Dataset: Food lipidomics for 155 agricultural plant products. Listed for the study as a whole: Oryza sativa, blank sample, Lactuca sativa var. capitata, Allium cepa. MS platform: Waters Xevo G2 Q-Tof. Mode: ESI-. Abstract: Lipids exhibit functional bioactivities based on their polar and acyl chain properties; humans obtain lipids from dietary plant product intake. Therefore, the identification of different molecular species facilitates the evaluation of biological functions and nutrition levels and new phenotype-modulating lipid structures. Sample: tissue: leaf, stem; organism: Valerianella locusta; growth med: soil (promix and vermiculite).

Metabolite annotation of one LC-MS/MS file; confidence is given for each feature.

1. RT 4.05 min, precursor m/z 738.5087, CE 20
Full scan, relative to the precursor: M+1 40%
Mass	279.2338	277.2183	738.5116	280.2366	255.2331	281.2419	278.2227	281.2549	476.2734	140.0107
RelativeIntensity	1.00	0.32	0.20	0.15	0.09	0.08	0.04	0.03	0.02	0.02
annotation	C18H31O2-	C18H29O2-	precursor	-	C16H31O2-	-	-	-	-	-
Assignment: PE 18:2_18:2, C41H74NO8P, [M-H]-; phosphatidylethanolamine by its class-specific fragments.

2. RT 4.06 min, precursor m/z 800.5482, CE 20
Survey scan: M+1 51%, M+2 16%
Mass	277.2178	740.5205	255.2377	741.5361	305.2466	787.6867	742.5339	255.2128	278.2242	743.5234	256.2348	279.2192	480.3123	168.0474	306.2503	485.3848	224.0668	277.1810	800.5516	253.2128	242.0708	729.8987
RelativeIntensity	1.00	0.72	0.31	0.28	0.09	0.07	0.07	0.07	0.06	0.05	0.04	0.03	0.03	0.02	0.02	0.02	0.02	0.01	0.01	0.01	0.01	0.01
annotation	C18H29O2-	C41H75NO8P- (C2H4O2 lost)	-	-	C20H33O2-	-	C41H77NO8P- (C2H2O2 lost)	C19H27-	-	C41H76O9P- (C2H3NO lost)	-	-	-	-	-	-	-	-	precursor	-	-	-
Assignment: C43H79NO10P-; most likely C42H78NO8P as [M+HCOO]-. No structure assigned.

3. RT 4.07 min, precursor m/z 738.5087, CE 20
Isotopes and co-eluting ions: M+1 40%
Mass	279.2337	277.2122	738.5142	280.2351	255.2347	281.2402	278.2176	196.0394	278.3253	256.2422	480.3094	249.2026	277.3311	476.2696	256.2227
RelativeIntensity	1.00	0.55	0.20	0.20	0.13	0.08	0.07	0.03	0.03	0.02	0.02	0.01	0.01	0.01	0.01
annotation	C18H31O2-	-	precursor	-	C16H31O2-	-	-	-	-	-	-	-	-	-	-
Assignment: Fragments are those of a phosphatidylethanolamine. Mass fits PE 18:2_18:2, C41H74NO8P, as [M-H]-.

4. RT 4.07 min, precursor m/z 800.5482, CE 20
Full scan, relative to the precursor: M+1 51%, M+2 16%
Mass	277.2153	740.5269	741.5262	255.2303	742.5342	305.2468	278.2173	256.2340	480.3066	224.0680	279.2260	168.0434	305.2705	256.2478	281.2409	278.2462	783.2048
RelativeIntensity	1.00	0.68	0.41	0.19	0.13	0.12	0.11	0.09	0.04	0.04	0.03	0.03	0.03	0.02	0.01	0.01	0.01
annotation	C18H29O2-	C41H75NO8P- (C2H4O2 lost)	-	C16H31O2-	-	C20H33O2-	-	-	C23H47NO7P-	-	-	-	-	-	-	-	-
Assignment: Level 3: PC 16:0_18:3 | C42H78NO8P | [M+HCOO]-.

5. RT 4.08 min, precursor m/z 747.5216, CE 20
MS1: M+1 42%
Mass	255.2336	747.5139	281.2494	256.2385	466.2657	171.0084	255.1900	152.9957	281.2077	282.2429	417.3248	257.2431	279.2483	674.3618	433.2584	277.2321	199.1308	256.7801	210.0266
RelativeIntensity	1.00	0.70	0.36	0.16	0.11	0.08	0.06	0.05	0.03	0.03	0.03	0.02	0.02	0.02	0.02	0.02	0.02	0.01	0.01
annotation	C16H31O2-	precursor	C18H33O2-	-	-	-	-	C3H6O5P-	-	-	-	-	-	-	-	-	-	-	-
Assignment: PG 16:0_18:1, C40H77O10P, [M-H]-; phosphatidylglycerol (or its isomer BMP) by its class-specific fragments.

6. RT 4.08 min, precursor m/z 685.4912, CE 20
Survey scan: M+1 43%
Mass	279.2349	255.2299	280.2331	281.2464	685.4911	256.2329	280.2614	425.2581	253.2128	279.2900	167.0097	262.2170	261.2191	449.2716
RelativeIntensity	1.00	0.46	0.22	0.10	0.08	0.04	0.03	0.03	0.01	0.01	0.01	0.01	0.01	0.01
annotation	C18H31O2-	-	-	C18H33O2-	-	-	-	-	-	-	-	-	-	-
Assignment: C38H70O8P-; most likely C38H71O8P as [M-H]-. No structure assigned. Class: Glycerophospholipids.
Chance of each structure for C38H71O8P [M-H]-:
CCCCCC=CCC=CCCCCCCCC(=O)OCC(COP(=O)(O)OC)OC(=O)CCCCCCCCCCCCCCC (in silico), p=0.13
CCCCCCC=CCCCCCCCC(=O)OCC(COP(=O)(O)OC)OC(=O)CCCCCCCC=CCCCCCCCC, p=0.11
CCCCCCCC=CCCCCCCCC(=O)OCC(COP(=O)(O)OC)OC(=O)CCCCCCCC=CCCCCCCC, p=0.04
not listed, p=0.72

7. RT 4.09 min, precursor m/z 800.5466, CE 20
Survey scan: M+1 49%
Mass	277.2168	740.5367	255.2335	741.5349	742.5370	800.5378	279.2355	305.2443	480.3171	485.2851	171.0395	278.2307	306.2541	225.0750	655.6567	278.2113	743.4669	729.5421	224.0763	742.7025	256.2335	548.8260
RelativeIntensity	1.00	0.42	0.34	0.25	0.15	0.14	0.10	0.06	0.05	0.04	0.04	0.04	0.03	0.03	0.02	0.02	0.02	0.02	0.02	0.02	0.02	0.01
annotation	C18H29O2-	-	C16H31O2-	-	C41H77NO8P- (C2H2O2 lost)	precursor	C18H31O2-	-	-	C22H46O9P-	-	-	-	-	-	-	-	-	-	-	-	-
Assignment: C43H79NO10P-; most likely C42H78NO8P as [M+HCOO]-. No structure assigned. Class: Glycerophospholipids.

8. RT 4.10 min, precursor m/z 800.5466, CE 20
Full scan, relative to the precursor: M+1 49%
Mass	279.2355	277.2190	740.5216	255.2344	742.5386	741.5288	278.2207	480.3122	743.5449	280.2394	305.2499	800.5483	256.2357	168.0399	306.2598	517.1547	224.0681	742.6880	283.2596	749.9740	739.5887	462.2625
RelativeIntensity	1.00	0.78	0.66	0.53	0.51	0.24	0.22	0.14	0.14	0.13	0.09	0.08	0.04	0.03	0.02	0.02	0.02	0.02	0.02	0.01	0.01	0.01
annotation	C18H31O2-	C18H29O2-	C41H75NO8P- (C2H4O2 lost)	C16H31O2-	C41H77NO8P- (C2H2O2 lost)	-	-	C23H47NO7P-	-	-	C20H33O2-	precursor	-	-	-	-	-	-	-	-	-	-
Assignment: [M+HCOO]- of PC 16:0_18:3, C42H78NO8P (rule-based lipid annotation).

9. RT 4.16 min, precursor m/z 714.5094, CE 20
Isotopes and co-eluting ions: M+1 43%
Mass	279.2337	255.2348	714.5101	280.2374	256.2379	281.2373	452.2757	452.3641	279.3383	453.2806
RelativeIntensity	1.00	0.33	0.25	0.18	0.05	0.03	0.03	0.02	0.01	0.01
annotation	C18H31O2-	C16H31O2-	precursor	-	-	-	-	-	-	-
Assignment: C39H73NO8P-; most likely C39H74NO8P as [M-H]-. No structure assigned. Class: Glycerophospholipids.

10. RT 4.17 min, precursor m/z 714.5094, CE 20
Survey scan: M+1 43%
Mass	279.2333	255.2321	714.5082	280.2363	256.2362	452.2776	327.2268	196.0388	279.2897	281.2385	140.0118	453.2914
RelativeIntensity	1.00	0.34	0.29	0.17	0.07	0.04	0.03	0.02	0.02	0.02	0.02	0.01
annotation	C18H31O2-	C16H31O2-	precursor	-	-	-	-	-	-	-	-	-
Assignment: Lipid: PE 16:0_18:2 (C39H74NO8P, [M-H]-).

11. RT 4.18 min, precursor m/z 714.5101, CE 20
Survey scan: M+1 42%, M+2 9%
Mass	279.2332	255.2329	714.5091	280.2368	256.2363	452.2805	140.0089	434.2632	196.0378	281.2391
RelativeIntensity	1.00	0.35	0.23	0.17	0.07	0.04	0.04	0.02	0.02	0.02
annotation	C18H31O2-	C16H31O2-	precursor	-	-	C21H43NO7P-	-	-	-	-
Assignment: phosphatidylethanolamine; PE 16:0_18:2; C39H74NO8P; [M-H]-.

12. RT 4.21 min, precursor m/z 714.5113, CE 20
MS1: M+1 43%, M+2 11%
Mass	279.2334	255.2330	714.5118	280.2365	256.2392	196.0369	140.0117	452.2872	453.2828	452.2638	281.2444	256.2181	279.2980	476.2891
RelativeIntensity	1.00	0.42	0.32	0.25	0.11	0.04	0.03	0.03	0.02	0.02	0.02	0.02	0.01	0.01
annotation	C18H31O2-	C16H31O2-	precursor	-	-	C5H11NO5P-	-	-	-	-	-	-	-	-
Assignment: Fragments are those of a phosphatidylethanolamine. Mass fits PE 16:0_18:2, C39H74NO8P, as [M-H]-. Double-bond positions are not determined.

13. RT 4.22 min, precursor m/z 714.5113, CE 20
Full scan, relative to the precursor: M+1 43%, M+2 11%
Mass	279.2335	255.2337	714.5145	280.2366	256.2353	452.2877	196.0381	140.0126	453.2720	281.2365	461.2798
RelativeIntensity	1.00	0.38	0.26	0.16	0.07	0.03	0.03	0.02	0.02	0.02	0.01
annotation	C18H31O2-	C16H31O2-	precursor	-	-	-	-	-	-	-	-
Assignment: Lipid: PE 16:0_18:2 (C39H74NO8P, [M-H]-).

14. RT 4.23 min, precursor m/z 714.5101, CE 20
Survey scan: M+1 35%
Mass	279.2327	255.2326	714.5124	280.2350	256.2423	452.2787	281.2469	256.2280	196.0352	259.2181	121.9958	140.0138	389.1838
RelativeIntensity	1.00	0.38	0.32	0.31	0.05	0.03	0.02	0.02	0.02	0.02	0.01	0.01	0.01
annotation	C18H31O2-	C16H31O2-	precursor	-	-	-	-	-	-	-	-	-	-
Assignment: Level 3: PE 16:0_18:2 | C39H74NO8P | [M-H]-. Double-bond positions are not determined.

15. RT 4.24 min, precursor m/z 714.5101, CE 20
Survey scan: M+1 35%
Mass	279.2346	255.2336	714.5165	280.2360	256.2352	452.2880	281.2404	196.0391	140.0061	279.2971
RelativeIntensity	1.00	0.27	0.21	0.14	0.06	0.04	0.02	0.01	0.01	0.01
annotation	C18H31O2-	C16H31O2-	precursor	-	-	-	-	-	-	-
Assignment: phosphatidylethanolamine; PE 16:0_18:2; C39H74NO8P; [M-H]-. Chain lengths come from the fragments; sn-positions and double-bond positions are open.

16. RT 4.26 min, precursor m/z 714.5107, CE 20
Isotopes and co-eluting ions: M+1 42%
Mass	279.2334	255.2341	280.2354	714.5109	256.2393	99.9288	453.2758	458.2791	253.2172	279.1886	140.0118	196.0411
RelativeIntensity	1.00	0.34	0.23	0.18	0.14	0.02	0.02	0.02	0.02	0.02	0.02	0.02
annotation	C18H31O2-	C16H31O2-	-	precursor	-	-	-	-	-	-	-	-
Assignment: Level 3: PE 16:0_18:2 | C39H74NO8P | [M-H]-.

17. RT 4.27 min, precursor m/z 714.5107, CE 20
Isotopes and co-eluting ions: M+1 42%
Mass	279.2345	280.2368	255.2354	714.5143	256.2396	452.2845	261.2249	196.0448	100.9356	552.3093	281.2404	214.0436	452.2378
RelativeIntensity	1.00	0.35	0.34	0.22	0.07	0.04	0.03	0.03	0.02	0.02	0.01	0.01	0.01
annotation	C18H31O2-	-	C16H31O2-	precursor	-	-	-	-	-	-	-	-	-
Assignment: Level 3: PE 16:0_18:2 | C39H74NO8P | [M-H]-. Chain lengths come from the fragments; sn-positions and double-bond positions are open.

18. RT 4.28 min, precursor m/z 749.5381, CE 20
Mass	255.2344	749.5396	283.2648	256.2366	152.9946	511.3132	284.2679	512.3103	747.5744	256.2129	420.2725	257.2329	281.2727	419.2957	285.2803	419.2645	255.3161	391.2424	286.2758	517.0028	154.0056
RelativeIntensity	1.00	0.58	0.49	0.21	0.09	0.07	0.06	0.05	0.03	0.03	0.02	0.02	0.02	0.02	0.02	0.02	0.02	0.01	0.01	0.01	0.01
annotation	C16H31O2-	precursor	C18H35O2-	-	C3H6O5P-	-	-	-	-	-	-	-	-	-	-	-	-	-	-	-	-
Assignment: Lipid: PG 16:0_18:0 (C40H79O10P, [M-H]-).

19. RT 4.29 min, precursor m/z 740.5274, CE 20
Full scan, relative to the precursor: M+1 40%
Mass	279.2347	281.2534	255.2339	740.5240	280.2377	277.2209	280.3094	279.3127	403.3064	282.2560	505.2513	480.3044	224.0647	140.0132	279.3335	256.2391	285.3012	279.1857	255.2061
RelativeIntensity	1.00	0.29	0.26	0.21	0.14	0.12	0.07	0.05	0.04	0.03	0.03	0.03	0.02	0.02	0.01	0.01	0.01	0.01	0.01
annotation	C18H31O2-	-	C16H31O2-	precursor	-	C18H29O2-	-	-	-	-	-	-	-	-	-	-	-	-	-
Assignment: C41H75NO8P-; most likely C41H76NO8P as [M-H]-. No structure assigned.

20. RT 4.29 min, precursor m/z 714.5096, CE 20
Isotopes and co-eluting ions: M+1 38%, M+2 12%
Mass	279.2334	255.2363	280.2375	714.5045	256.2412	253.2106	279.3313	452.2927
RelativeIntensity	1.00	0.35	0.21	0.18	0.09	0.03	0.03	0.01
annotation	C18H31O2-	C16H31O2-	-	precursor	-	-	-	-
Assignment: [M-H]- of PE 16:0_18:2, C39H74NO8P (rule-based lipid annotation). Chain lengths come from the fragments; sn-positions and double-bond positions are open.
